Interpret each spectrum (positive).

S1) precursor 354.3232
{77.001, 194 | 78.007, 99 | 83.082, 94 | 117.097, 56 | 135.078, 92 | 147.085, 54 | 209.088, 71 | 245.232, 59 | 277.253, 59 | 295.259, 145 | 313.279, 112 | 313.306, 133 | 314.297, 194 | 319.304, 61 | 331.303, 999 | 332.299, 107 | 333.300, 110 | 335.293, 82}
Not annotated. It comes off at 5.3 min.

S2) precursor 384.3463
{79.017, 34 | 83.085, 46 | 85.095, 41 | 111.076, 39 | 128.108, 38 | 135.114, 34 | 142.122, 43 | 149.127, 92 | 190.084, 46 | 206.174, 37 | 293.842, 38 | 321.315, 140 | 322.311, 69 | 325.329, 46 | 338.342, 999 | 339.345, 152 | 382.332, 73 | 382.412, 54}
Composition C23H46NO3+; not identified further. Confidence 0.94. It comes off at 5.5 min.

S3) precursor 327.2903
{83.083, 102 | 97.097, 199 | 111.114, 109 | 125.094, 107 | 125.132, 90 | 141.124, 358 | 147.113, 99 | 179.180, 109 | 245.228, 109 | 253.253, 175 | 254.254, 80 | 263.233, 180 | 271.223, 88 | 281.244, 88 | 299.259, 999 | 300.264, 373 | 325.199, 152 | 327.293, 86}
C20H39O3+; most likely C20H38O3 as [M+H]+. No structure assigned. Confidence 0.93. It comes off at 5.5 min.
Chance of each structure for C20H38O3 [M+H]+: ethyl 10-oxooctadecanoate, CCCCCCCCC(=O)CCCCCCCCC(=O)OCC 0.25 | none of these 0.75

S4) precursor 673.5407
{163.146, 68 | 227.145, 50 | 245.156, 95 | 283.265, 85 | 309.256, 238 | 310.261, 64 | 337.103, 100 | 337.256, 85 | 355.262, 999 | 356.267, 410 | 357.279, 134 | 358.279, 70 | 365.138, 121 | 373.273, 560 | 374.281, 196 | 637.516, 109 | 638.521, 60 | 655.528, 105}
C42H73O6+; most likely C42H72O6 as [M+H]+. No structure assigned. Likely class: Steroids and steroid derivatives. Confidence 0.96. It comes off at 6.1 min.

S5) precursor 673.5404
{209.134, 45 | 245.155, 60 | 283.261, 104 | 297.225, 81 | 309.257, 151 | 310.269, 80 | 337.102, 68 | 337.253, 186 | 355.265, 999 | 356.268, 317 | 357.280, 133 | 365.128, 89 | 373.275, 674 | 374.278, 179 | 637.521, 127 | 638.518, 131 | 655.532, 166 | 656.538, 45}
C42H73O6+; most likely C42H72O6 as [M+H]+. No structure assigned. Confidence 0.94. It comes off at 6.2 min.

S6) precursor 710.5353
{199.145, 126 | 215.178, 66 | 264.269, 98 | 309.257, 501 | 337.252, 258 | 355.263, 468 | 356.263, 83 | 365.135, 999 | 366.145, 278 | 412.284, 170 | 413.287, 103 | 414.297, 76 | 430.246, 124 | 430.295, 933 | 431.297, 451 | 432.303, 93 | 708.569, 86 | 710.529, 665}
C44H72NO6+; most likely C44H71NO6 as [M+H]+. No structure assigned. Confidence 0.92. It comes off at 6.3 min.
Chance of each structure for C44H71NO6 [M+H]+: CCCCCC=CCC=CCCCCCCCC(=O)OC1CCC2(C)C(CCC3C2CC(=O)C2(C)C(C(C)CCC(=O)NCC(=O)O)CCC32)C1 (in silico) 0.17 | none of these 0.83

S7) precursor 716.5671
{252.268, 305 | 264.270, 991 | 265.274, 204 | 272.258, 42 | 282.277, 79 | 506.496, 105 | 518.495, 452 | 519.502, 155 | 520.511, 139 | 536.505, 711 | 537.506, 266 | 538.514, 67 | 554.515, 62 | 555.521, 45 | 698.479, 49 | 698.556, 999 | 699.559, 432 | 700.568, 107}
C40H78NO9+; most likely C40H77NO9 as [M+H]+. No structure assigned. Likely class: Sphingolipids. Confidence 0.96. It comes off at 6.3 min.

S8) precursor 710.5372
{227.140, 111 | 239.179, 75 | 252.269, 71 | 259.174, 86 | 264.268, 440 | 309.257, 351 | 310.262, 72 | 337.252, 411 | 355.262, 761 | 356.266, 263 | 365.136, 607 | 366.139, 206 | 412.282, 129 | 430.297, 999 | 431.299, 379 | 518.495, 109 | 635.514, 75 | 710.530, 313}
C44H72NO6+; most likely C44H71NO6 as [M+H]+. No structure assigned. Confidence 0.92. It comes off at 6.3 min.
Chance of each structure for C44H71NO6 [M+H]+: CCCCCC=CCC=CCCCCCCCC(=O)OC1CCC2(C)C(CCC3C2CC(=O)C2(C)C(C(C)CCC(=O)NCC(=O)O)CCC32)C1 (in silico) 0.17 | none of these 0.83

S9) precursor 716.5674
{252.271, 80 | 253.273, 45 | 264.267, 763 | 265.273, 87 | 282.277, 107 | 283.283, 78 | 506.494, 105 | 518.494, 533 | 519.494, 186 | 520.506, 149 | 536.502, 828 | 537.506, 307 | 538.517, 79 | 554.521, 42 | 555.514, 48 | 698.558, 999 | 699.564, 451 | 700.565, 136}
C40H78NO9+; most likely C40H77NO9 as [M+H]+. No structure assigned. Confidence 0.96. It comes off at 6.3 min.

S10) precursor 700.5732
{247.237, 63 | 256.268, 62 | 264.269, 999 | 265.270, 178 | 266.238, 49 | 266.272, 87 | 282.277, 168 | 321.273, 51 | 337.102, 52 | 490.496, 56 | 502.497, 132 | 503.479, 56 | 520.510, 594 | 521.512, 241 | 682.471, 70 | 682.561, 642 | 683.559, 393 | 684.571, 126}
Head-group and chain ions give hexosylceramide: HexCer 18:1;O2/16:0, C40H77NO8, [M+H]+. It comes off at 6.4 min.

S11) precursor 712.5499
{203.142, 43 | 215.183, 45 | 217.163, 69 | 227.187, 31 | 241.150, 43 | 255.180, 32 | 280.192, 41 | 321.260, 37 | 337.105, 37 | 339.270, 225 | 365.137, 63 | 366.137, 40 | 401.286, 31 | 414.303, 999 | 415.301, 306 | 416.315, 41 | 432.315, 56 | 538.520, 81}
C44H74NO6+; most likely C44H73NO6 as [M+H]+. No structure assigned. Likely class: Steroids and steroid derivatives. Confidence 0.90. It comes off at 6.5 min.
Chance of each structure for C44H73NO6 [M+H]+: CCCCCC=CCC=CCCCCCCCC(=O)OC1CCC2(C)C(CCC3C2CC(O)C2(C)C(C(C)CCC(=O)NCC(=O)O)CCC32)C1 0.48 | none of these 0.52

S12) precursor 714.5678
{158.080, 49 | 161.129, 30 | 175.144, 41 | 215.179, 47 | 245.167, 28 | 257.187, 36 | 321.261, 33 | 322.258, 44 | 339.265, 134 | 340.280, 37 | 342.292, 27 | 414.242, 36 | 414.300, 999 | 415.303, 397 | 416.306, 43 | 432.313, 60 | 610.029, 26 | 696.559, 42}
C44H76NO6+; most likely C44H75NO6 as [M+H]+. No structure assigned. Likely class: Steroids and steroid derivatives. Confidence 0.90. It comes off at 7.0 min.
Chance of each structure for C44H75NO6 [M+H]+: CCCCCCCCC=CCCCCCCCC(=O)OC1CCC2(C)C(CCC3C2CC(O)C2(C)C(C(C)CCC(=O)NCC(=O)O)CCC32)C1 (in silico) 0.10 | CCCCCCCCC=CCCCCCCCC(=O)OC1CC2C(CCC3CC(O)CCC32C)C2CCC(C(C)CCC(=O)NCC(=O)O)C12C (in silico) 0.03 | none of these 0.87

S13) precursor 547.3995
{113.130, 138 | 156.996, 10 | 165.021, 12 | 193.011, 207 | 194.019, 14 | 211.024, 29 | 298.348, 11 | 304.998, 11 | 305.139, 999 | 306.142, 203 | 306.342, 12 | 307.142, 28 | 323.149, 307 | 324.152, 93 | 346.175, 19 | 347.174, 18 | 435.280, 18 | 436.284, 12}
Level 3: C33H54O6 | [M+H]+ | Tris(2-ethylhexyl)trimellitate or isomer | CCCCC(CC)COC(=O)c1ccc(C(=O)OCC(CC)CCCC)c(C(=O)OCC(CC)CCCC)c1. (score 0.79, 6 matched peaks). It comes off at 7.2 min.

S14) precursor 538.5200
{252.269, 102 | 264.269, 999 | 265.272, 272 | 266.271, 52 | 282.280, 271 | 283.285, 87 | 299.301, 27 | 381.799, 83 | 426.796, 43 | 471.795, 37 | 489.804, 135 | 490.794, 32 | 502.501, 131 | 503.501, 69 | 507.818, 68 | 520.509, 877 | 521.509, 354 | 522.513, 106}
Lipid: Cer 18:1;O2/16:0 (C34H67NO3, [M+H]+). It comes off at 7.2 min.

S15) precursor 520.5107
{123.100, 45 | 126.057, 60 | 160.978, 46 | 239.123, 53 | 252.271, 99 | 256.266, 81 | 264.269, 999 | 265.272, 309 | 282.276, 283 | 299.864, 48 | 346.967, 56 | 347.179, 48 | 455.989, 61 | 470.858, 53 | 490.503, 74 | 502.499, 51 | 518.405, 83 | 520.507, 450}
Composition C34H66NO2+; not identified further. Confidence 0.94. It comes off at 7.2 min.

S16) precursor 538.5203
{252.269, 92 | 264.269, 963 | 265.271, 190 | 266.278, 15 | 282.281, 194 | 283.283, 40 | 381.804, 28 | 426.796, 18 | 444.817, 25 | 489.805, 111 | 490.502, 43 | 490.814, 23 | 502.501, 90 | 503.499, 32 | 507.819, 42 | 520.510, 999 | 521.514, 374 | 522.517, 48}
Head-group and chain ions give ceramide: Cer 18:1;O2/16:0, C34H67NO3, [M+H]+. It comes off at 7.2 min.

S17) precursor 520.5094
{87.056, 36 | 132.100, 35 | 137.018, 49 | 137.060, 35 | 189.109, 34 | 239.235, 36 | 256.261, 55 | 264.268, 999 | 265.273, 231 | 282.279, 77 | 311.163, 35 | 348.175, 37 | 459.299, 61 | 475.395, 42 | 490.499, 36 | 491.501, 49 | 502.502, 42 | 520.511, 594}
Composition C34H66NO2+; not identified further. Likely class: Sphingolipids. Confidence 0.99. It comes off at 7.2 min.

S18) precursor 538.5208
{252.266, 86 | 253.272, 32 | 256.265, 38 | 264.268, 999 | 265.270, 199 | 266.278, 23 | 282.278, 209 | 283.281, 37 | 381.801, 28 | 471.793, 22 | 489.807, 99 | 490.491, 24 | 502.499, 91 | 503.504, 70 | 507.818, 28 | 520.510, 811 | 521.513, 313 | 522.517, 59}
ceramide; Cer 18:1;O2/16:0; C34H67NO3; [M+H]+. It comes off at 7.3 min.

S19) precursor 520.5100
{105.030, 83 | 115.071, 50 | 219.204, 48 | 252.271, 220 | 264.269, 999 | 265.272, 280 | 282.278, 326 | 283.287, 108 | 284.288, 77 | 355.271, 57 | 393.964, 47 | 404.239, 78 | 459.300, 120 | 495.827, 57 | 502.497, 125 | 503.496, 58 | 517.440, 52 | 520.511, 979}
Composition C34H66NO2+; not identified further. Confidence 0.98. It comes off at 7.3 min.

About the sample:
Species: Homo sapiens
Mass spectrometer: maXis
Study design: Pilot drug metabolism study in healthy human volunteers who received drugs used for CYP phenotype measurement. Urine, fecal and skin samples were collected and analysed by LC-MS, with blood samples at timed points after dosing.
Project: DrugMetabolism
Tags: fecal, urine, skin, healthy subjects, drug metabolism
